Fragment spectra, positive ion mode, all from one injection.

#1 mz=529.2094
105.0335 = 71 = C7H5O+ benzoyl
117.0699 = 108 = C9H9+
122.0601 = 39 = C7H8NO+ (*NC(=O)c1ccccc1)
238.1227 = 262 = C16H16NO+ (*CC(Cc1ccccc1)NC(=O)c1ccccc1)
260.1044 = 150 = C16H15NNaO+
292.0939 = 999 = C16H15NNaO3+
293.0971 = 97
529.2100 = 225 = precursor
Annotation: [M+Na]+ of Asperphenamate (C32H30N2O4); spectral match. O=C(NC(COC(=O)C(Cc1ccccc1)NC(=O)c1ccccc1)Cc1ccccc1)c1ccccc1. (Organic acids and derivatives / Carboxylic acids and derivatives). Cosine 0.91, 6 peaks. Retention 702 s.

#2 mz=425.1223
59.0497 = 43 = C3H7O+
69.0702 = 123 = C5H9+
151.0756 = 83 = C9H11O2+
191.1067 = 177 = C12H15O2+
201.0185 = 94
217.0135 = 110
219.0295 = 141 = C11H7O5+
233.0451 = 75 = C12H9O5+
365.1032 = 105 = C21H17O6+
375.0877 = 75 = C22H15O6+
383.1125 = 78 = C21H19O7+
393.0973 = 626 = C22H17O7+
394.1031 = 124
425.1234 = 999 = precursor
Annotation: Tentative composition C23H21O8+. Retention 700 s.

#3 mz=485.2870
57.0703 = 132
71.0858 = 113
81.0700 = 45
83.0856 = 44
85.1012 = 77
95.0855 = 80
97.1013 = 31
98.9841 = 60
109.1011 = 41 = C8H13+
155.0104 = 143 = C3H8O5P+
313.2729 = 999 = C19H37O3+
314.2762 = 117
449.2657 = 43 = C22H42O7P+
Annotation: Tentative: LPG 16:0 (C22H45O9P, [M+H]+). Compound class: lysophosphatidylglycerol. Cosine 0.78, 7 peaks. Retention 701 s.

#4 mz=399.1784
57.0704 = 26 = C4H9+
71.0858 = 28 = C5H11+
119.0857 = 67 = C9H11+
129.0545 = 35 = C6H9O3+
187.0750 = 26 = C12H11O2+
229.1221 = 368 = C15H17O2+
230.1261 = 26
231.0300 = 34 = C12H7O5+
237.0890 = 27 = C14H14NaO2+
251.1040 = 321 = C15H16NaO2+
311.1247 = 127 = C17H20NaO4+
339.1574 = 181 = C19H24NaO4+
343.1171 = 190 = C17H20NaO6+
399.1783 = 999 = precursor
Annotation: Ion C21H28NaO6+, likely [M+Na]+ of C21H28O6; structure open. Class: Prenol lipids. Retention 695 s.
Candidates for C21H28O6 [M+Na]+, with the chance of each: CC(=O)OC1CCC(C)C2(C)C(OC(=O)C(C)C)c3c(C)coc3C(=O)C12 (17%); CC(=O)OC1CCC2C(=O)c3occ(C)c3C(OC(=O)C(C)C)C2(C)C1C (13%); CC(=O)OC1c2c(C)coc2C(=O)C2C(OC(=O)C(C)C)CCC(C)C12C (6%); not listed (64%)

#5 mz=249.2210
57.0703 = 423 = C4H9+
67.0546 = 408 = C5H7+
81.0337 = 999 = C5H5O+
81.0700 = 553 = C6H9+
91.0543 = 332 = C7H7+
93.0699 = 444 = C7H9+
95.0855 = 589 = C7H11+
109.1012 = 319 = C8H13+
119.0854 = 368 = C9H11+
133.1011 = 449 = C10H13+
165.0911 = 800
226.9542 = 382
231.2115 = 353 = C17H27+
249.2211 = 867 = precursor
Annotation: Ion formula C17H29O+; adduct and structure open. Retention 696 s.

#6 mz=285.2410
67.0546 = 397 = C5H7+
69.0702 = 486 = C5H9+
81.0700 = 563 = C6H9+
83.0857 = 349 = C6H11+
85.0285 = 317
87.0441 = 292 = C4H7O2+
93.0699 = 277 = C7H9+
95.0855 = 657 = C7H11+
107.0854 = 261 = C8H11+
109.1012 = 485 = C8H13+
113.0597 = 277 = C6H9O2+
121.1012 = 427 = C9H13+
135.1168 = 286 = C10H15+
267.2315 = 999 = C17H31O2+
Annotation: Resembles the [M+H]+ spectrum of FA 18:1 (m/z 283.2632); the precursor differs by +O -CH2. Ion C17H33O3+, neutral C17H32O3. The formula is firmer than the structure. Retention 698 s.

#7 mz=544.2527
89.0598 = 119 = C4H9O2+
217.0855 = 283 = C13H13O3+
308.2948 = 78
309.1468 = 114 = C20H21O3+
337.1434 = 90 = C21H21O4+
345.1127 = 102
393.1334 = 155
403.1905 = 339 = C26H27O4+
431.1857 = 675 = C27H27O5+
432.1884 = 127
449.1957 = 999 = C27H29O6+
450.1977 = 156
467.2061 = 842 = C27H31O7+
468.2099 = 152
Annotation: Ion C29H38NO9+, likely [M+NH4]+ of C29H34O9; structure open. Retention 698 s.

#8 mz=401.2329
97.0649 = 394 = C6H9O+
107.0854 = 257 = C8H11+
109.0650 = 250 = C7H9O+
111.0801 = 624 = C7H11O+
121.1013 = 235 = C9H13+
133.0648 = 999 = C9H9O+
133.1014 = 251 = C10H13+
141.0543 = 453 = C7H9O3+
153.0909 = 141 = C9H13O2+
159.1172 = 351 = C12H15+
181.0861 = 291 = C10H13O3+
187.1122 = 138 = C13H15O+
283.2621 = 210
341.2109 = 578 = C22H29O3+
Annotation: Tentative composition C24H33O5+. Retention 697 s.

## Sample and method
Mass spectrometer: Q-Exactive plus
Sample metadata: method: MS1 resolution 17K, TOP8; material: NIH standard mixture; dose: concentration level 1; run type: standard
Title: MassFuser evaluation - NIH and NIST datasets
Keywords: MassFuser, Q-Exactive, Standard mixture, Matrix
